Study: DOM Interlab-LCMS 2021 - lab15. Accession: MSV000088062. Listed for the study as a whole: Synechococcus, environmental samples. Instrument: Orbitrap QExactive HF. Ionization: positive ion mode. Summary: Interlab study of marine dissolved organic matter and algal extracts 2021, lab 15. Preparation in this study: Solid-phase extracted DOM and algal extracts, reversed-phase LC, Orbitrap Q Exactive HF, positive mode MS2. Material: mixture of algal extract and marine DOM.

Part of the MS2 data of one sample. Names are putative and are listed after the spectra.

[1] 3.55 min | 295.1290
193.0976 18 C10H13N2O2+; 206.1177 18 C12H16NO2+ (C2H3NO3 lost); 207.0767 22 C10H11N2O3+ (C4H8O2 lost); 215.0815 24 C12H11N2O2+ (C2H8O3 lost); 217.0974 17 C12H13N2O2+ (C2H6O3 lost); 221.0410 18; 231.1123 37; 233.0918 39 C12H13N2O3+ (C2H6O2 lost); 233.1283 21 C13H17N2O2+ (CH2O3 lost); 235.1077 45 C12H15N2O3+ (C2H4O2 lost); 249.0900 19; 249.1239 47 C13H17N2O3+ (CH2O2 lost); 251.1387 19 C13H19N2O3+ (CO2 lost); 259.1083 21 C14H15N2O3+ (2 H2O lost); 262.9677 18; 263.1025 65 C13H15N2O4+ (CH4O lost); 263.1385 19; 277.0827 42; 277.1184 161 C14H17N2O4+ (H2O lost); 277.1550 27; 278.1021 24 C14H16NO5+ (NH3 lost); 295.1291 1000 C14H19N2O5+ (precursor)
[2] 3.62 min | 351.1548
222.9976 15; 255.1130 20 C15H15N2O2+ (C2H8O4 lost); 259.1083 27 C14H15N2O3+ (C3H8O3 lost); 271.1081 15 C15H15N2O3+ (C2H8O3 lost); 273.1231 16 C15H17N2O3+ (C2H6O3 lost); 277.1193 39 C14H17N2O4+ (C3H6O2 lost); 289.1195 19 C15H17N2O4+ (C2H6O2 lost); 289.1551 44 C16H21N2O3+ (CH2O3 lost); 291.0976 16 C14H15N2O5+ (C3H8O lost); 291.1339 44 C15H19N2O4+ (C2H4O2 lost); 301.1190 69 C16H17N2O4+ (CH6O2 lost); 303.3430 18; 305.1153 39; 305.1511 22 C16H21N2O4+ (CH2O2 lost); 307.1296 15 C15H19N2O5+ (C2H4O lost); 315.1340 65 C17H19N2O4+ (2 H2O lost); 319.0935 20; 319.1289 127 C16H19N2O5+ (CH4O lost); 333.1107 57; 333.1443 132 C17H21N2O5+ (H2O lost); 334.0916 15; 351.1558 1000 C17H23N2O6+ (precursor)
[3] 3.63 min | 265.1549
176.1066 13 C11H14NO+ (C3H7NO2 lost); 177.0911 25 C11H13O2+ (C3H8N2O lost); 203.1176 14 C12H15N2O+ (C2H6O2 lost); 204.1015 15 C12H14NO2+ (C2H7NO lost); 205.0856 18 C12H13O3+ (C2H8N2 lost); 205.0967 29 C11H13N2O2+ (C3H8O lost); 219.0417 13; 219.0642 13; 219.1009 13; 219.1126 37 C12H15N2O2+ (C2H6O lost); 219.1492 21 C13H19N2O+ (CH2O2 lost); 220.0964 15 C12H14NO3+ (C2H7N lost); 221.1284 74 C12H17N2O2+ (C2H4O lost); 230.0147 24; 233.0920 29; 233.1281 14 C13H17N2O2+ (CH4O lost); 237.0895 12; 237.1229 22; 247.1075 105; 247.1441 158 C14H19N2O2+ (H2O lost); 248.0917 20; 265.1540 1000 C14H21N2O3+ (precursor)
[4] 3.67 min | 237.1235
163.0387 10; 163.0870 27 C9H11N2O+ (C3H6O2 lost); 177.0543 12 C10H9O3+ (C2H8N2 lost); 177.0661 26 C9H9N2O2+ (C3H8O lost); 177.0908 15 C11H13O2+ (CH4N2O lost); 177.1020 35 C10H13N2O+ (C2H4O2 lost); 191.0700 15 C11H11O3+ (CH6N2 lost); 191.1072 9; 191.1176 27 C11H15N2O+ (CH2O2 lost); 192.1016 12 C11H14NO2+ (CH3NO lost); 195.0759 9; 195.1130 10; 205.0973 260 C11H13N2O2+ (CH4O lost); 209.0950 17; 209.1300 9; 219.0648 11; 219.0764 18; 219.1127 114 C12H15N2O2+ (H2O lost); 219.1488 15; 219.1947 15; 220.0953 18; 237.1230 1000 C12H17N2O3+ (precursor)
[5] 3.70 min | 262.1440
160.0758 8 C10H10NO+; 173.0962 7 C12H13O+ (C3H7NO2 lost); 174.0911 14 C11H12NO+ (C4H8O2 lost); 188.0705 11 C11H10NO2+ (C4H10O lost); 188.1071 16 C12H14NO+ (C3H6O2 lost); 190.1224 8 C12H16NO+ (C3H4O2 lost); 202.0861 29 C12H12NO2+ (C3H8O lost); 202.1222 13 C13H16NO+ (C2H4O2 lost); 216.0650 7; 216.1018 25 C13H14NO2+ (C2H6O lost); 216.1380 7 C14H18NO+ (CH2O2 lost); 218.1174 11 C13H16NO2+ (C2H4O lost); 220.0971 8 C12H14NO3+ (C3H6 lost); 230.0807 11; 230.1019 20; 230.1174 13 C14H16NO2+ (CH4O lost); 234.0753 9; 234.1126 29 C13H16NO3+ (C2H4 lost); 244.0965 20; 244.1168 16; 244.1329 29 C15H18NO2+ (H2O lost); 262.1436 1000 C15H20NO3+ (precursor)
[6] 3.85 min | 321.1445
215.0707 9 C13H11O3+; 232.0969 12 C13H14NO3+ (C3H7NO2 lost); 243.1132 14 C14H15N2O2+ (C2H6O3 lost); 247.1084 16 C13H15N2O3+ (C3H6O2 lost); 259.1439 23 C15H19N2O2+ (CH2O3 lost); 261.0878 11 C13H13N2O4+ (C3H8O lost); 261.1234 23 C14H17N2O3+ (C2H4O2 lost); 271.1079 10 C15H15N2O3+ (CH6O2 lost); 275.1046 22; 275.1396 24 C15H19N2O3+ (CH2O2 lost); 277.1193 10 C14H17N2O4+ (C2H4O lost); 277.1550 13 C15H21N2O3+ (CO2 lost); 285.1238 11 C16H17N2O3+ (2 H2O lost); 289.0827 9; 289.1184 56 C15H17N2O4+ (CH4O lost); 293.1142 13 C14H17N2O5+ (C2H4 lost); 303.1014 29; 303.1342 120 C16H19N2O4+ (H2O lost); 303.1716 14; 303.3361 9; 304.1179 12 C16H18NO5+ (NH3 lost); 321.1447 1000 C16H21N2O5+ (precursor)
[7] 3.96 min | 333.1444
173.0786 18; 219.0504 16; 241.0856 13; 242.1052 14; 244.0972 12; 255.1128 22 C15H15N2O2+ (C2H6O3 lost); 259.1095 13; 269.0811 14; 273.0877 15; 273.1236 20 C15H17N2O3+ (C2H4O2 lost); 283.1076 13; 287.0910 18; 287.1052 13; 287.1405 38 C16H19N2O3+ (CH2O2 lost); 289.1548 15; 301.1189 47 C16H17N2O4+ (CH4O lost); 303.3281 15; 305.1135 21 C15H17N2O5+ (C2H4 lost); 315.0977 32; 315.1342 393 C17H19N2O4+ (H2O lost); 316.1189 13; 333.1454 1000 C17H21N2O5+ (precursor)
[8] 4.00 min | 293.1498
138.0914 13 C8H12NO+; 162.0916 10 C10H12NO+; 204.1019 12 C12H14NO2+ (C3H7NO2 lost); 204.1383 12 C13H18NO+ (C2H3NO3 lost); 205.0973 17 C11H13N2O2+ (C4H8O2 lost); 219.1130 16 C12H15N2O2+ (C3H6O2 lost); 231.1493 11 C14H19N2O+ (CH2O3 lost); 233.0921 23 C12H13N2O3+ (C3H8O lost); 233.1269 13; 247.1076 41 C13H15N2O3+ (C2H6O lost); 247.1441 26 C14H19N2O2+ (CH2O2 lost); 248.1281 13 C14H18NO3+ (CH3NO lost); 249.1241 16 C13H17N2O3+ (C2H4O lost); 249.1600 13 C14H21N2O2+ (CO2 lost); 257.1283 14 C15H17N2O2+ (2 H2O lost); 261.0865 20; 261.1218 20; 263.1389 19 C14H19N2O3+ (CH2O lost); 265.1185 14 C13H17N2O4+ (C2H4 lost); 275.1028 42; 275.1389 187 C15H19N2O3+ (H2O lost); 293.1488 1000 C15H21N2O4+ (precursor)
[9] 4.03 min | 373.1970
70.0659 10 C4H8N+; 183.1242 11; 213.0889 10; 244.1058 26; 253.0861 8; 255.1020 7; 258.1214 10; 285.1447 260 C13H21N2O5+ (C4H8O2 lost); 298.1527 14; 299.1602 26 C14H23N2O5+ (C3H6O2 lost); 303.3314 29; 313.1205 9; 327.0869 14; 327.1355 7; 327.1558 13 C15H23N2O6+ (C2H6O lost); 329.1504 10; 345.1446 10; 355.0955 10; 355.1279 17; 355.1534 7; 358.1734 128 C16H26N2O7+•; 373.1973 1000 C17H29N2O7+ (precursor)
[10] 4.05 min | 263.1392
173.0965 13 C12H13O+ (C2H6N2O2 lost); 174.0921 11 C11H12NO+ (C3H7NO2 lost); 175.0753 13 C11H11O2+ (C3H8N2O lost); 189.0911 14 C12H13O2+ (C2H6N2O lost); 203.0704 18 C12H11O3+ (C2H8N2 lost); 203.0816 21 C11H11N2O2+ (C3H8O lost); 203.1181 16 C12H15N2O+ (C2H4O2 lost); 217.0859 21 C13H13O3+ (CH6N2 lost); 217.0975 17 C12H13N2O2+ (C2H6O lost); 217.1337 20 C13H17N2O+ (CH2O2 lost); 218.1178 15 C13H16NO2+ (CH3NO lost); 219.1133 10 C12H15N2O2+ (C2H4O lost); 219.1496 10 C13H19N2O+ (CO2 lost); 227.0817 12; 227.1180 19 C14H15N2O+ (2 H2O lost); 231.0762 11; 231.1128 142 C13H15N2O2+ (CH4O lost); 235.1091 12 C12H15N2O3+ (C2H4 lost); 235.1432 12; 245.0923 33; 245.1287 82 C14H17N2O2+ (H2O lost); 263.1387 1000 C14H19N2O3+ (precursor)
[11] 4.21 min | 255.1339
70.0658 37 C4H8N+; 98.0606 360 C5H8NO+; 130.0864 92 C6H12NO2+; 147.0552 26; 181.1015 17; 181.1418 14; 183.0810 17; 185.0964 12; 195.0805 14; 195.1128 155 C10H15N2O2+ (C2H4O2 lost); 199.0755 21; 199.1120 13; 209.0963 35; 209.1314 15; 211.1116 16; 213.0910 22; 223.1080 11; 227.0704 30; 227.1068 45; 237.0907 16; 237.1229 26; 255.1343 1000 C12H19N2O4+ (precursor)
[12] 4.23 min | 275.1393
159.0805 23 C11H11O+; 185.0964 20 C13H13O+ (C2H6N2O2 lost); 187.0758 25 C12H11O2+ (C3H8N2O lost); 201.0910 34 C13H13O2+ (C2H6N2O lost); 215.0702 30 C13H11O3+ (C2H8N2 lost); 215.0819 22 C12H11N2O2+ (C3H8O lost); 215.1065 24 C14H15O2+ (CH4N2O lost); 215.1181 34 C13H15N2O+ (C2H4O2 lost); 229.0859 43 C14H13O3+ (CH6N2 lost); 229.1221 26; 229.1338 34 C14H17N2O+ (CH2O2 lost); 230.1180 22 C14H16NO2+ (CH3NO lost); 243.0772 18; 243.1130 29 C14H15N2O2+ (CH4O lost); 247.0958 17; 247.1082 37 C13H15N2O3+ (C2H4 lost); 247.1449 20 C14H19N2O2+ (CO lost); 257.0791 22; 257.0943 27; 257.1288 229 C15H17N2O2+ (H2O lost); 258.1127 22 C15H16NO3+ (NH3 lost); 275.1392 1000 C15H19N2O3+ (precursor)
[13] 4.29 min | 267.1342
161.0968 6; 189.1023 7; 203.1178 20 C12H15N2O+ (CH2O2 + H2O lost); 207.0768 9; 207.1134 12; 211.0753 6; 211.1120 6; 217.0972 9; 221.0956 7; 221.1284 38 C12H17N2O2+ (CH2O2 lost); 221.1649 10; 222.1128 7; 225.0893 8; 231.1130 123 C13H15N2O2+ (2 H2O lost); 235.1075 31 C12H15N2O3+ (CH4O lost); 239.0705 11; 239.1059 19; 249.0915 9; 249.1234 364 C13H17N2O3+ (H2O lost); 249.1618 7; 250.1075 8; 267.1340 1000 C13H19N2O4+ (precursor)
[14] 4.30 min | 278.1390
162.0912 6 C10H12NO+; 174.0913 8 C11H12NO+; 190.0865 9 C11H12NO2+ (C4H8O2 lost); 200.1071 8 C13H14NO+ (C2H6O3 lost); 204.1020 16 C12H14NO2+ (C3H6O2 lost); 214.0859 6 C13H12NO2+ (C2H8O2 lost); 218.0448 11; 218.0810 16 C12H12NO3+ (C3H8O lost); 218.1176 33 C13H16NO2+ (C2H4O2 lost); 232.0965 23 C13H14NO3+ (C2H6O lost); 232.1337 19 C14H18NO2+ (CH2O2 lost); 234.1123 7 C13H16NO3+ (C2H4O lost); 234.1484 6; 246.0401 20; 246.0752 10; 246.1123 30 C14H16NO3+ (CH4O lost); 250.1073 14 C13H16NO4+ (C2H4 lost); 260.0907 15; 260.1271 30; 260.1636 10; 264.0503 23; 278.1384 1000 C15H20NO4+ (precursor)
[15] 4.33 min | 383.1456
229.0973 33 C13H13N2O2+; 245.0918 22; 247.1077 37 C13H15N2O3+; 257.0918 36 C14H13N2O3+; 261.1234 55 C14H17N2O3+; 273.0875 51 C14H13N2O4+; 275.1027 87 C14H15N2O4+; 287.1028 20; 289.1187 34 C15H17N2O4+ (C2H6O4 lost); 291.0978 75 C14H15N2O5+ (C3H8O3 lost); 305.1133 55 C15H17N2O5+ (C2H6O3 lost); 307.1290 49 C15H19N2O5+ (C2H4O3 lost); 319.0927 158 C15H15N2O6+ (C2H8O2 lost); 319.1272 25; 323.1244 36 C15H19N2O6+ (C2H4O2 lost); 333.1083 87 C16H17N2O6+ (CH6O2 lost); 337.1396 24; 347.1249 26 C17H19N2O6+ (2 H2O lost); 351.1188 626 C16H19N2O7+ (CH4O lost); 365.1345 162 C17H21N2O7+ (H2O lost); 365.1735 18; 383.1451 1000 C17H23N2O8+ (precursor)
[16] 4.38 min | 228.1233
80.0501 26 C5H6N+; 88.0399 35 C3H6NO2+; 122.0967 351 C8H12N+; 150.0915 48 C9H12NO+ (C2H6O3 lost); 154.0865 65 C8H12NO2+ (C3H6O2 lost); 156.0811 69 C11H10N+ (H8O4 lost); 168.0655 42 C8H10NO3+ (C3H8O lost); 168.1020 166 C9H14NO2+ (C2H4O2 lost); 168.1383 48; 169.0972 33; 182.0812 25 C9H12NO3+ (C2H6O lost); 182.1178 424 C10H16NO2+ (CH2O2 lost); 184.0871 156; 186.0912 25; 186.1492 57; 196.0971 35 C10H14NO3+ (CH4O lost); 200.0706 47; 200.1071 62; 200.1160 25; 210.1122 58 C11H16NO3+ (H2O lost); 210.1490 53; 228.1232 1000 C11H18NO4+ (precursor)
[17] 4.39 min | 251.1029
88.0399 61 C3H6NO2+; 163.0754 18; 177.0916 18; 189.1024 25 C11H13N2O+ (CH2O3 lost); 191.0707 26 C11H11O3+ (CH4N2O lost); 191.0818 31 C10H11N2O2+ (C2H4O2 lost); 191.1181 34; 205.0863 30; 205.0977 35 C11H13N2O2+ (CH2O2 lost); 205.1340 24; 206.1179 31; 209.1293 16; 215.0816 129 C12H11N2O2+ (2 H2O lost); 218.9700 20; 219.0762 68 C11H11N2O3+ (CH4O lost); 219.1124 51; 223.0750 21; 223.1104 39; 233.0920 610 C12H13N2O3+ (H2O lost); 233.1282 106; 234.1126 28; 251.1028 1000 C12H15N2O4+ (precursor)
[18] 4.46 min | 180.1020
110.0605 10; 120.0811 960 C8H10N+ (C2H4O2 lost); 121.0651 39 C8H9O+ (C2H5NO lost); 124.0760 13; 131.0492 17; 134.0601 17; 134.0966 10; 138.0550 33; 138.0912 18; 148.0760 11; 152.0708 39 C8H10NO2+ (C2H4 lost); 152.1071 26; 162.0551 28; 162.0915 27; 162.1280 10; 163.0754 40 C10H11O2+ (NH3 lost); 180.1020 1000 C10H14NO2+ (precursor)
[19] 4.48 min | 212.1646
84.0814 25 C5H10N+; 138.1279 195 C9H16N+ (C3H6O2 lost); 152.0708 7; 180.1021 19; 194.1291 7; 212.1647 1000 C12H22NO2+ (precursor)
[20] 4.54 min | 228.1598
93.0704 9 C7H9+; 102.0555 9 C4H8NO2+; 105.0702 9 C8H9+; 119.0859 68 C9H11+; 122.0968 9 C8H12N+; 133.1014 56 C10H13+ (C2H9NO3 lost); 136.1123 128 C9H14N+ (C3H8O3 lost); 138.1277 23 C9H16N+ (C3H6O3 lost); 142.0863 8 C7H12NO2+ (C5H10O lost); 154.1228 135 C9H16NO+ (C3H6O2 lost); 156.1021 47 C8H14NO2+ (C4H8O lost); 161.0963 11 C11H13O+ (CH9NO2 lost); 168.1017 13 C9H14NO2+ (C3H8O lost); 178.1228 24 C11H16NO+ (CH6O2 lost); 182.1178 12 C10H16NO2+ (C2H6O lost); 192.1748 16; 200.0705 11; 200.1071 21; 210.1126 36; 210.1490 151 C12H20NO2+ (H2O lost); 210.1853 55; 228.1597 1000 C12H22NO3+ (precursor)
[21] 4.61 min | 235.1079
130.0653 63 C9H8N+; 132.0445 34 C8H6NO+; 143.1181 30; 147.0805 36 C10H11O+ (C2H4N2O2 lost); 157.0762 42 C10H9N2+ (C2H6O3 lost); 158.0602 162 C10H8NO+ (C2H7NO2 lost); 161.0596 30 C10H9O2+ (C2H6N2O lost); 161.0964 52 C11H13O+ (CH2N2O2 lost); 175.0867 744 C10H11N2O+ (C2H4O2 lost); 175.1110 26; 179.1068 30 C11H15O2+ (CN2O lost); 189.0550 29; 189.0913 73; 199.1807 27; 203.0818 38 C11H11N2O2+ (CH4O lost); 207.1140 31 C11H15N2O2+ (CO lost); 217.0862 45; 217.0976 122 C12H13N2O2+ (H2O lost); 217.1060 29; 217.1333 97; 218.0811 82 C12H12NO3+ (NH3 lost); 235.1085 1000 C12H15N2O3+ (precursor)
[22] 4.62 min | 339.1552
122.0717 35; 123.0794 18; 203.1176 12 C12H15N2O+; 221.0920 14 C11H13N2O3+; 229.0967 23; 231.1133 31 C13H15N2O2+; 247.1075 32 C13H15N2O3+ (C3H8O3 lost); 251.1032 13 C12H15N2O4+ (C4H8O2 lost); 261.1238 37 C14H17N2O3+ (C2H6O3 lost); 263.1383 17; 265.1176 17; 275.1027 62 C14H15N2O4+ (C2H8O2 lost); 279.1343 29 C14H19N2O4+ (C2H4O2 lost); 289.1182 57 C15H17N2O4+ (CH6O2 lost); 293.1157 28; 293.1501 19 C15H21N2O4+ (CH2O2 lost); 303.1333 11; 303.3425 13; 307.1290 274 C15H19N2O5+ (CH4O lost); 321.1121 28; 321.1422 117; 339.1546 1000 C16H23N2O6+ (precursor)
[23] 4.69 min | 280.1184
124.0760 17; 126.0915 15; 138.0914 24 C8H12NO+; 160.0761 19; 174.0916 36 C11H12NO+; 188.0704 15; 192.1017 18; 202.0863 82 C12H12NO2+ (C2H6O3 lost); 206.1177 18; 220.0701 33; 220.0970 50 C12H14NO3+ (C2H4O2 lost); 220.1336 22; 230.0812 50 C13H12NO3+ (CH6O2 lost); 234.1125 75 C13H16NO3+ (CH2O2 lost); 234.1488 23; 248.0918 139 C13H14NO4+ (CH4O lost); 248.1268 19; 252.1236 21; 262.1075 563 C14H16NO4+ (H2O lost); 262.1410 45; 262.1796 20; 280.1179 1000 C14H18NO5+ (precursor)
[24] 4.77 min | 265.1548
147.0805 18; 161.0961 10; 162.1041 35; 163.1118 39 C11H15O+; 177.1026 9; 178.1104 9; 191.0818 7; 204.1022 11; 205.0859 9; 205.0974 20 C11H13N2O2+ (C3H8O lost); 205.1340 7; 215.1175 14; 219.1135 9; 219.1493 93 C13H19N2O+ (CH2O2 lost); 221.1290 7; 233.0923 16; 233.1283 19; 237.0895 9; 237.1237 9; 247.1076 119; 247.1443 481 C14H19N2O2+ (H2O lost); 265.1546 1000 C14H21N2O3+ (precursor)
[25] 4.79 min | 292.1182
136.0618 13; 186.0914 25; 190.0859 9; 204.1015 10; 214.0863 97 C13H12NO2+ (C2H6O3 lost); 218.0811 15; 218.1175 16; 231.0890 44; 232.0964 22; 242.0811 58 C14H12NO3+ (CH6O2 lost); 246.0761 20; 246.1125 200 C14H16NO3+ (CH2O2 lost); 246.1467 10; 248.1280 29 C14H18NO3+ (CO2 lost); 260.0917 15; 260.1282 17; 264.1220 9; 274.0717 10; 274.1074 694 C15H16NO4+ (H2O lost); 274.1411 20; 274.1804 11; 292.1178 1000 C15H18NO5+ (precursor)

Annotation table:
1 (295.1290): Composition C14H19N2O5+; not identified further.
2 (351.1548): Composition C17H23N2O6+; not identified further.
3 (265.1549): Composition C14H21N2O3+; not identified further.
4 (237.1235): Composition C12H17N2O3+; not identified further.
5 (262.1440): Composition C15H20NO3+; not identified further.
6 (321.1445): Composition C16H21N2O5+; not identified further.
7 (333.1444): Composition C17H21N2O5+; not identified further.
8 (293.1498): Composition C15H21N2O4+; not identified further.
9 (373.1970): C17H29N2O7+; most likely C17H28N2O7 as [M+H]+. No structure assigned. Likely class: Carboxylic acids and derivatives.
10 (263.1392): Composition C14H19N2O3+; not identified further.
11 (255.1339): C12H19N2O4+; most likely C12H18N2O4 as [M+H]+. No structure assigned. Likely class: Carboxylic acids and derivatives.
Structure candidates for C12H18N2O4 [M+H]+, most likely first: COC(=O)C1CCCN1C(=O)C1CCCC(=O)N1 10%; not listed 90%
12 (275.1393): Composition C15H19N2O3+; not identified further.
13 (267.1342): C13H19N2O4+; most likely C13H18N2O4 as [M+H]+. No structure assigned.
14 (278.1390): Composition C15H20NO4+; not identified further.
15 (383.1456): C17H23N2O8+; most likely C17H22N2O8 as [M+H]+. No structure assigned.
16 (228.1233): C11H18NO4+; most likely C11H17NO4 as [M+H]+. No structure assigned. Likely class: Carboxylic acids and derivatives.
17 (251.1029): Composition C12H15N2O4+; not identified further.
18 (180.1020): Composition C10H14NO2+; not identified further.
19 (212.1646): Composition C12H22NO2+; not identified further.
20 (228.1598): C12H22NO3+; most likely C12H21NO3 as [M+H]+. No structure assigned.
21 (235.1079): Composition C12H15N2O3+; not identified further.
22 (339.1552): Composition C16H23N2O6+; not identified further.
23 (280.1184): Composition C14H18NO5+; not identified further.
24 (265.1548): Composition C14H21N2O3+; not identified further.
Structure candidates for C14H20N2O3 [M+H]+, most likely first: CC(C)C(NC(=O)CNCc1ccccc1)C(=O)O 5%; Phenylalanylvaline, CC(C)C(NC(=O)C(N)Cc1ccccc1)C(=O)O 4%; Valylphenylalanine, CC(C)C(N)C(=O)NC(Cc1ccccc1)C(=O)O 4%; not listed 87%
25 (292.1182): Composition C15H18NO5+; not identified further.
